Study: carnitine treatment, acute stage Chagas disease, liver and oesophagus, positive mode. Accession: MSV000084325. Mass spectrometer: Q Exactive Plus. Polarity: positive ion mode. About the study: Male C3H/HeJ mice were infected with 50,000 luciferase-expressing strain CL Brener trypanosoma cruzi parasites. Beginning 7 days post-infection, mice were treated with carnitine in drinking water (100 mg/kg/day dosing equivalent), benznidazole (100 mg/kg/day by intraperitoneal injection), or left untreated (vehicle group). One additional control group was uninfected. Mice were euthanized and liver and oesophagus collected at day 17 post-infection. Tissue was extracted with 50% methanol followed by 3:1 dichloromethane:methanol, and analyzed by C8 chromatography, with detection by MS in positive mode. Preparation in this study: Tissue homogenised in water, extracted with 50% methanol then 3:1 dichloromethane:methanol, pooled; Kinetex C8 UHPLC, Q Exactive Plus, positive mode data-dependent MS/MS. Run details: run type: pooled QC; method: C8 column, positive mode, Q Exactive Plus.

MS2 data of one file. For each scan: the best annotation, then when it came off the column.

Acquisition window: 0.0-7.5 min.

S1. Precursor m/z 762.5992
57.0705:8[C4H9+] 60.0814:6[C3H10N+] 71.0861:10[C5H11+] 86.0968:30[C5H12N+] 124.9998:20[C2H6O4P+] 184.0731:100[C5H15NO4P+] 185.0769:7 621.6129:5
phosphatidylcholine; PC 34:0; C42H84NO8P; [M+H]+. Sum composition; the individual chains are not resolved. RT = 3.7 min

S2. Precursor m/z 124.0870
80.0499:4[C5H6N+ (CH4N2 lost)] 83.0608:9[C4H7N2+ (C2H3N lost)] 84.0447:2 84.0560:1[C3H6N3+ (C3H4 lost)] 95.0493:2 96.0445:3 107.0605:3[C6H7N2+ (NH3 lost)] 122.0711:1 122.0964:1 124.0869:100[C6H10N3+ precursor]
Composition C6H10N3+; not identified further. Estimated probability 1.00. RT = 3.4 min

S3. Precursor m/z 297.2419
55.0549:47[C4H7+] 57.0344:9[C3H5O+] 57.0705:100[C4H9+] 67.0548:48[C5H7+] 69.0703:46[C5H9+] 71.0860:45[C5H11+] 72.0449:15 79.0547:13[C6H7+] 81.0702:68[C6H9+] 83.0860:43[C6H11+] 85.1015:14[C6H13+] 87.0446:11[C4H7O2+] 91.0543:7[C7H7+] 93.0701:44[C7H9+] 95.0858:72[C7H11+] 96.0892:7 97.0647:11[C6H9O+] 97.1014:27[C7H13+] 100.0760:34 105.0696:10[C8H9+ (C10H24O3 lost)] 107.0855:40[C8H11+ (C10H22O3 lost)] 109.1013:34[C8H13+ (C10H20O3 lost)] 111.0801:8[C7H11O+ (C11H22O2 lost)] 119.0856:11[C9H11+ (C9H22O3 lost)] 121.1010:39[C9H13+ (C9H20O3 lost)] 123.1171:13[C9H15+ (C9H18O3 lost)] 133.1007:8[C10H13+ (C8H20O3 lost)] 135.1168:56[C10H15+ (C8H18O3 lost)] 137.1319:8[C10H17+ (C8H16O3 lost)] 191.1798:15[C14H23+ (C4H10O3 lost)] 209.1896:12[C14H25O+ (C4H8O2 lost)] 256.2627:15 257.2668:8 279.2312:56[C18H31O2+ (H2O lost)] 280.2313:8 297.2421:26[C18H33O3+ precursor]
Composition C18H33O3+; not identified further. Estimated probability 1.00. RT = 2.9 min

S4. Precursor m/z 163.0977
54.0345:27[C3H4N+ (C5H7N3 lost)] 59.0611:8[C2H7N2+ (C6H4N2 lost)] 72.9376:7 81.0452:21[C4H5N2+ (C4H6N2 lost)] 82.0529:13 83.0608:36[C4H7N2+ (C4H4N2 lost)] 91.0546:8 93.0701:5 95.0608:9[C5H7N2+ (C3H4N2 lost)] 105.0338:19 105.0699:15 107.0605:21[C6H7N2+ (C2H4N2 lost)] 107.0856:6 113.9638:13 118.0652:5 119.0854:5 120.0555:7[C6H6N3+ (C2H5N lost)] 120.0805:16 121.0637:9[C6H7N3+•] 121.0761:7[C7H9N2+ (CH2N2 lost)] 122.0713:31[C6H8N3+ (C2H3N lost)] 122.0962:5 123.0553:7 123.0661:6[C5H7N4+ (C3H4 lost)] 123.0795:12[C6H9N3+•] 123.0913:5[C7H11N2+ (CN2 lost)] 124.0869:30[C6H10N3+ (C2HN lost)] 134.0711:5[C7H8N3+ (CH3N lost)] 135.1042:25 136.0868:8[C7H10N3+ (HCN lost)] 136.1119:8 140.0818:5 148.0868:22 154.9897:5 161.0820:5 163.0975:100[C8H11N4+ precursor]
Composition C8H11N4+; not identified further. Estimated probability 0.99. RT = 3.5 min

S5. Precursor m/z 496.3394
60.0814:15[C3H10N+] 71.0735:5 86.0968:44[C5H12N+] 104.1072:88[C5H14NO+] 124.9998:27[C2H6O4P+] 184.0731:100[C5H15NO4P+] 185.0764:4 478.3289:7[C24H49NO6P+ (H2O lost)] 496.3388:34[C24H51NO7P+ precursor]
lysophosphatidylcholine; LPC 16:0; C24H50NO7P; [M+H]+. RT = 2.9 min

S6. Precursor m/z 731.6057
60.0815:5[C3H10N+] 69.9898:5 86.0968:26[C5H12N+] 124.9998:21[C2H6O4P+] 184.0731:100[C5H15NO4P+] 185.0763:5
Lipid: SM 36:1;O2 (C41H83N2O6P, [M+H]+). RT = 3.2 min

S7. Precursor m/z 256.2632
55.0549:7[C4H7+] 57.0342:2[C3H5O+ (C13H29N lost)] 57.0705:21[C4H9+ (C12H25NO lost)] 58.0657:1[C3H8N+ (C13H26O lost)] 60.0450:5[C2H6NO+ (C14H28 lost)] 67.0547:4[C5H7+ (C11H27NO lost)] 69.0704:11[C5H9+ (C11H25NO lost)] 71.0861:10[C5H11+ (C11H23NO lost)] 74.0605:5[C3H8NO+ (C13H26 lost)] 79.0546:3[C6H7+ (C10H27NO lost)] 81.0703:7[C6H9+ (C10H25NO lost)] 83.0858:7[C6H11+ (C10H23NO lost)] 85.0652:1[C5H9O+ (C11H25N lost)] 85.1016:3[C6H13+ (C10H21NO lost)] 88.0760:18[C4H10NO+ (C12H24 lost)] 93.0702:4[C7H9+ (C9H25NO lost)] 95.0857:7[C7H11+ (C9H23NO lost)] 97.0650:2[C6H9O+ (C10H25N lost)] 97.1014:5[C7H13+ (C9H21NO lost)] 102.0917:7[C5H12NO+ (C11H22 lost)] 107.0855:4[C8H11+ (C8H23NO lost)] 109.1013:9[C8H13+ (C8H21NO lost)] 116.1070:3[C6H14NO+ (C10H20 lost)] 119.0855:3 121.1014:3[C9H13+ (C7H21NO lost)] 125.0960:2[C8H13O+ (C8H21N lost)] 135.1165:2[C10H15+ (C6H19NO lost)] 137.0963:1 149.1321:4 167.1425:2 195.1376:17 196.1419:1 214.2163:1[C13H28NO+ (C3H6 lost)] 219.2106:3 239.1570:17 256.2628:100[C16H34NO+ precursor]
Composition C16H34NO+; not identified further. Estimated probability 1.00. RT = 3.2 min

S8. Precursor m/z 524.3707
57.0706:6[C4H9+] 60.0814:11[C3H10N+] 86.0968:40[C5H12N+] 104.1072:68[C5H14NO+] 124.9998:24[C2H6O4P+] 184.0730:100[C5H15NO4P+] 185.0764:7 524.3686:25[C26H55NO7P+ precursor]
Fragments are those of a lysophosphatidylcholine. Mass fits LPC 18:0, C26H54NO7P, as [M+H]+. RT = 3.0 min

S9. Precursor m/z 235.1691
55.0549:4[C4H7+ (C11H16O2 lost)] 57.0705:48[C4H9+ (C11H14O2 lost)] 62.9298:4 67.0548:5[C5H7+ (C10H16O2 lost)] 69.0705:4[C5H9+ (C10H14O2 lost)] 73.0290:22[C3H5O2+ (C12H18 lost)] 73.0653:6[C4H9O+ (C11H14O lost)] 81.0704:6[C6H9+ (C9H14O2 lost)] 88.0218:5 89.0601:5 91.0547:12[C7H7+ (C8H16O2 lost)] 93.0701:5[C7H9+ (C8H14O2 lost)] 95.0860:14[C7H11+ (C8H12O2 lost)] 100.0756:4 105.0699:12[C8H9+ (C7H14O2 lost)] 109.1014:4[C8H13+ (C7H10O2 lost)] 110.0715:4 113.0595:7[C6H9O2+ (C9H14 lost)] 119.0857:5[C9H11+ (C6H12O2 lost)] 121.1011:4[C9H13+ (C6H10O2 lost)] 124.0868:12 133.1007:4[C10H13+ (C5H10O2 lost)] 169.9689:4 179.0698:5 179.1063:25[C11H15O2+ (C4H8 lost)] 187.8821:30 188.0903:5 189.8808:27 191.1433:4[C13H19O+ (C2H4O lost)] 192.0884:6 195.0875:4 210.8982:18 212.8970:22 213.0112:23 219.1107:5 235.1687:100[C15H23O2+ precursor]
Ion C15H23O2+, likely [M+H]+ of C15H22O2; structure open. Estimated probability 0.91. RT = 3.7 min

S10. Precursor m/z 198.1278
55.0549:11[C4H7+ (C10H9N lost)] 57.0706:12[C4H9+ (C10H7N lost)] 67.0548:9[C5H7+ (C9H9N lost)] 69.0704:16[C5H9+ (C9H7N lost)] 71.0497:6 71.0861:5[C5H11+ (C9H5N lost)] 72.0449:4 72.0812:5[C4H10N+ (C10H6 lost)] 74.0969:60 79.0548:4[C6H7+ (C8H9N lost)] 81.0703:13[C6H9+ (C8H7N lost)] 83.0860:12[C6H11+ (C8H5N lost)] 91.0545:100[C7H7+ (C7H9N lost)] 92.0581:9 93.0701:6[C7H9+ (C7H7N lost)] 95.0857:13[C7H11+ (C7H5N lost)] 97.0652:6 100.0759:18 107.0856:6[C8H11+ (C6H5N lost)] 109.1012:7[C8H13+ (C6H3N lost)] 119.0855:4[C9H11+ (C5H5N lost)] 121.1012:6[C9H13+ (C5H3N lost)] 181.1003:4[C14H13+ (NH3 lost)] 196.0909:6 198.1288:12[C14H16N+ precursor]
Composition C14H16N+; not identified further. Estimated probability 1.00. RT = 3.3 min

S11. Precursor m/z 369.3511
55.0549:16[C4H7+] 57.0705:21[C4H9+] 60.0813:11 67.0547:25[C5H7+] 69.0705:18[C5H9+] 71.0861:20[C5H11+] 79.0546:10[C6H7+] 81.0703:49[C6H9+] 83.0861:21[C6H11+] 86.0969:6 91.0543:5[C7H7+] 93.0700:24[C7H9+] 95.0858:39[C7H11+] 97.1013:12[C7H13+] 101.0600:5 105.0698:18[C8H9+] 107.0859:21[C8H11+] 109.1013:38[C8H13+] 111.1169:4[C8H15+] 119.0855:15[C9H11+] 121.1012:14[C9H13+] 123.1165:13[C9H15+] 133.1009:22[C10H13+] 135.1165:33[C10H15+] 147.1166:49[C11H15+] 149.1326:15[C11H17+] 161.1322:30[C12H17+] 163.1483:5[C12H19+] 175.1474:14[C13H19+ (C14H26 lost)] 184.0728:24 189.1637:5[C14H21+ (C13H24 lost)] 215.1796:5[C16H23+ (C11H22 lost)] 259.2409:4[C19H31+ (C8H14 lost)] 264.2681:10 268.2633:4 369.3500:100[C27H45+ precursor]
Formula only (level 4): ion C27H45+; adduct uncertain. RT = 3.6 min

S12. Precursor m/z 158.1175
55.0550:24[C4H7+ (C4H9NO2 lost)] 56.0502:26[C3H6N+ (C5H10O2 lost)] 57.0706:23[C4H9+ (C4H7NO2 lost)] 58.0658:19[C3H8N+ (C5H8O2 lost)] 62.9296:16 67.0548:17[C5H7+ (C3H9NO2 lost)] 69.0704:69[C5H9+ (C3H7NO2 lost)] 70.0657:49[C4H8N+ (C4H8O2 lost)] 72.0449:25[C3H6NO+ (C5H10O lost)] 72.0813:100[C4H10N+ (C4H6O2 lost)] 74.0242:38[C2H4NO2+ (C6H12 lost)] 74.9380:51 76.9335:19 84.0448:14[C4H6NO+ (C4H10O lost)] 84.0812:28[C5H10N+ (C3H6O2 lost)] 86.0968:61[C5H12N+ (C3H4O2 lost)] 92.9483:15 95.0493:24[C6H7O+ (C2H9NO lost)] 95.0856:18[C7H11+ (CH5NO2 lost)] 97.0650:27[C6H9O+ (C2H7NO lost)] 102.0552:20[C4H8NO2+ (C4H8 lost)] 102.0916:44[C5H12NO+ (C3H4O lost)] 112.0759:47[C6H10NO+ (C2H6O lost)] 112.1122:93[C7H14N+ (CH2O2 lost)] 113.0598:29[C6H9O2+ (C2H7N lost)] 114.0913:36[C6H12NO+ (C2H4O lost)] 115.9641:87 116.0707:22[C5H10NO2+ (C3H6 lost)] 117.9596:28 118.0864:16[C5H12NO2+ (C3H4 lost)] 121.9661:17 129.1019:15 130.0862:15[C6H12NO2+ (C2H4 lost)] 133.9745:19 135.9817:30 158.1173:39[C8H16NO2+ precursor]
Ion C8H16NO2+, likely [M+H]+ of C8H15NO2; structure open. Estimated probability 0.92. RT = 3.1 min

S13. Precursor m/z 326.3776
55.0548:1[C4H7+] 57.0705:11[C4H9+] 58.0657:4[C3H8N+] 59.0498:1 69.0704:2[C5H9+] 71.0859:2[C5H11+] 81.0704:1 83.0857:1[C6H11+] 85.0651:1 85.1014:2[C6H13+] 88.0761:2 89.0600:2 90.9768:3 95.0859:2 98.9846:2 106.0649:1 121.1009:1 123.1163:1 176.0918:1 186.2219:10[C12H28N+ (C10H20 lost)] 233.8994:1 243.8845:1 261.8941:2 263.8893:1 282.2784:1 284.2921:2 326.3769:100[C22H48N+ precursor]
Composition C22H48N+; not identified further. Estimated probability 0.99. RT = 3.6 min

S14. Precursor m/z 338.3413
55.0186:3 55.0549:33[C4H7+] 57.0706:39[C4H9+] 67.0547:15[C5H7+] 69.0704:55[C5H9+] 71.0861:23[C5H11+] 72.0814:3 79.0547:7[C6H7+] 81.0704:28[C6H9+] 83.0860:36[C6H11+] 85.1015:12[C6H13+] 86.0605:6[C4H8NO+] 93.0701:14[C7H9+] 95.0858:27[C7H11+] 97.0649:11[C6H9O+] 97.1015:33[C7H13+] 100.0760:15[C5H10NO+] 107.0855:10[C8H11+] 109.1015:17[C8H13+] 111.0807:10[C7H11O+] 111.1168:13[C8H15+] 114.0916:11[C6H12NO+] 121.1011:13[C9H13+] 123.1167:7[C9H15+] 127.0366:8 128.1071:6[C7H14NO+] 135.1166:14[C10H15+] 139.1116:3[C9H15O+ (C13H29N lost)] 142.1222:3[C8H16NO+ (C14H28 lost)] 149.1320:9[C11H17+ (C11H27NO lost)] 163.1479:3[C12H19+ (C10H25NO lost)] 177.1636:3[C13H21+ (C9H23NO lost)] 303.3036:20[C22H39+ (H2O + NH3 lost)] 321.3140:28[C22H41O+ (NH3 lost)] 322.3184:9 338.3408:100[C22H44NO+ precursor]
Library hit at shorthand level: FA 22:1 amide | C22H43NO | [M+H]+. RT = 3.7 min

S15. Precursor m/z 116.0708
55.0549:10[C4H7+ (CH3NO2 lost)] 58.0657:4[C3H8N+ (C2H2O2 lost)] 69.0704:6 70.0656:100[C4H8N+ (CH2O2 lost)] 71.0689:4 72.0813:94[C4H10N+ (CO2 lost)] 79.0547:5 114.0914:53 116.0706:23[C5H10NO2+ precursor]
Composition C5H10NO2+; not identified further. May be an in-source fragment. Estimated probability 1.00. RT = 3.5 min

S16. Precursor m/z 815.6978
60.0814:5[C3H10N+] 86.0968:28[C5H12N+] 124.9997:18[C2H6O4P+] 184.0730:100[C5H15NO4P+] 185.0768:4
SM 42:1;O2, C47H95N2O6P, [M+H]+; sphingomyelin by its class-specific fragments. RT = 3.2 min
